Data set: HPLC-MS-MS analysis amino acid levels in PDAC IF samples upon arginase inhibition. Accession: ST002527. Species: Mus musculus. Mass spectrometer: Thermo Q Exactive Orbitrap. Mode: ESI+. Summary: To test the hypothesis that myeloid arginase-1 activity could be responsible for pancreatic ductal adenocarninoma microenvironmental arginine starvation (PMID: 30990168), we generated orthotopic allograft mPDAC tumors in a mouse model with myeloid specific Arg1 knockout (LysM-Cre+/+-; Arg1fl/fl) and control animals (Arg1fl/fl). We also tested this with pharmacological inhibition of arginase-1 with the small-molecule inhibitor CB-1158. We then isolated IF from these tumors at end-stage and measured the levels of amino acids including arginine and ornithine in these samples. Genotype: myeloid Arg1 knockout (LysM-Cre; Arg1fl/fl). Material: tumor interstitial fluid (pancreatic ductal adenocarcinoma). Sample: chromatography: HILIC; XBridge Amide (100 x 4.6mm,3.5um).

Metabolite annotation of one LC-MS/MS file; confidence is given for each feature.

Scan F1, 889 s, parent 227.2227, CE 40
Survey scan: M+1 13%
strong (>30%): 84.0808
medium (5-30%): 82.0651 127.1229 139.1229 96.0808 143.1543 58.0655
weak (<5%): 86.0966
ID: Likely formula C12H26N4 ([M+H]+, ion C12H27N4+).
Chance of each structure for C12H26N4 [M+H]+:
- 1,5,9,13-tetrazacyclohexadec-13-ene, C1=NCCCNCCCNCCCNCC1 (0.28)
- 2-[4-(1,3-diazinan-2-yl)butyl]-1,3-diazinane, C1CNC(CCCCC2NCCCN2)NC1 (0.06)
- 1,4,8,11-tetrazabicyclo[6.6.2]hexadecane, C1CNCCN2CCCNCCN(C1)CC2 (0.05)
- 1-[4-(1,3-diazinan-2-yl)butyl]-1,3-diazinane, C1CNC(CCCCN2CCCNC2)NC1 (0.03)
- something else (0.58)

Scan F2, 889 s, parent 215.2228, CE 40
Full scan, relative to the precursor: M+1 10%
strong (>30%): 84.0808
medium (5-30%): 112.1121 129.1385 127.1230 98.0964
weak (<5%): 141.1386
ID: Likely formula C11H26N4 ([M+H]+, ion C11H27N4+). Likely class: Organonitrogen compounds.
Chance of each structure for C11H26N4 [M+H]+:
- C=NCCCNCCCCNCCCN (0.23)
- 1,4,8,12-tetrazacyclopentadecane, C1CNCCCNCCNCCCNC1 (0.06)
- 1,4,7,11-tetrazacyclopentadecane, C1CCNCCNCCNCCCNC1 (0.04)
- something else (0.67)

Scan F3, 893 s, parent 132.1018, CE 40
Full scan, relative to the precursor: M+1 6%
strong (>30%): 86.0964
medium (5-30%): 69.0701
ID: Fragment formulas: 86.0964 C5H12N+, 69.0701 C5H9+. Likely formula C6H13NO2 ([M+H]+, ion C6H14NO2+).
Chance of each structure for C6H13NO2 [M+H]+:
- Isoleucine, CCC(C)C(N)C(=O)O (0.45)
- Leucine, CC(C)CC(N)C(=O)O (0.12)
- Norleucine, CCCCC(N)C(=O)O (0.04)
- something else (0.39)

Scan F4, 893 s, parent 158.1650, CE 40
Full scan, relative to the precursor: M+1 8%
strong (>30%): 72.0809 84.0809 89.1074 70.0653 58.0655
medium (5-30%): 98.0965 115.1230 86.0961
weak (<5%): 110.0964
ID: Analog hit: 2-(Piperazin-1-yl)ethanamine | NCCN1CCNCC1 | [M+H]+ | delta +28.0313 | +C2H4. That gives C8H19N3 ([M+H]+). The scaffold is a hypothesis.

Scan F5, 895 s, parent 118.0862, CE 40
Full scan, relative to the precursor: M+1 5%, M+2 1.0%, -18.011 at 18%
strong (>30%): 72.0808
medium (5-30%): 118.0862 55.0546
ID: Ion formula C5H12NO2+; adduct and structure open. Likely class: Carboxylic acids and derivatives.
